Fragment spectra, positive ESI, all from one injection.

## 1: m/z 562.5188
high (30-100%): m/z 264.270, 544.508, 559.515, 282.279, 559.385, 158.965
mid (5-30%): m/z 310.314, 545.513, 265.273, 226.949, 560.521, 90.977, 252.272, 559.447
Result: Cer 18:1;O2/18:2, C36H67NO3, [M+H]+; ceramide by its class-specific fragments. Double-bond positions are not determined. Elutes at 9.3 min.
Annotated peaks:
264.270 C18H34N+
282.279 C18H36NO+
544.508 C36H66NO2+ loss of H2O

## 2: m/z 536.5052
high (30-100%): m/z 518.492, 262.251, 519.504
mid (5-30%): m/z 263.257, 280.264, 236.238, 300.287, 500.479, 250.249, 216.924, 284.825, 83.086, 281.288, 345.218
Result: Likely formula C34H65NO3 ([M+H]+, ion C34H66NO3+). Likely class: Sphingolipids. Elutes at 9.3 min.
Annotated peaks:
83.086 C6H11+
236.238 C16H30N+
262.251 C18H32N+
280.264 C18H34NO+
518.492 C34H64NO2+ loss of H2O

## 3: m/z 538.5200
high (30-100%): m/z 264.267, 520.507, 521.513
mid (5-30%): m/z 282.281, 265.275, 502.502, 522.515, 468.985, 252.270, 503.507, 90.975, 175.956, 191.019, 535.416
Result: Fragments are those of a ceramide. Mass fits Cer 18:1;O2/16:0, C34H67NO3, as [M+H]+. Elutes at 9.7 min.
Annotated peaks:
252.270 C17H34N+
264.267 C18H34N+
282.281 C18H36NO+
502.502 C34H64NO+ loss of 2 H2O
520.507 C34H66NO2+ loss of H2O

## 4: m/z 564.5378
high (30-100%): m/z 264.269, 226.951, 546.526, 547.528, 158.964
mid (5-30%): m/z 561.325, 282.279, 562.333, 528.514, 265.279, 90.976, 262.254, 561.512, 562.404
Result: Lipid: Cer 18:1;O2/18:1 (C36H69NO3, [M+H]+). Double-bond positions are not determined. Elutes at 9.8 min.
Annotated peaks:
262.254 C18H32N+
264.269 C18H34N+
282.279 C18H36NO+
528.514 C36H66NO+ loss of 2 H2O
546.526 C36H68NO2+ loss of H2O

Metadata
Sample origin: Homo sapiens
Mass spectrometer: impact
Study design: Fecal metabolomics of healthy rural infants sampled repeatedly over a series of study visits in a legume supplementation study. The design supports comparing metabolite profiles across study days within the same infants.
Clinical group: healthy
Time: day 24
Extract: ethanol-water (9:1)
Material: feces
Method: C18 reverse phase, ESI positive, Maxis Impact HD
Project: Malawi Legume Study
Keywords: Stool, metabolomics
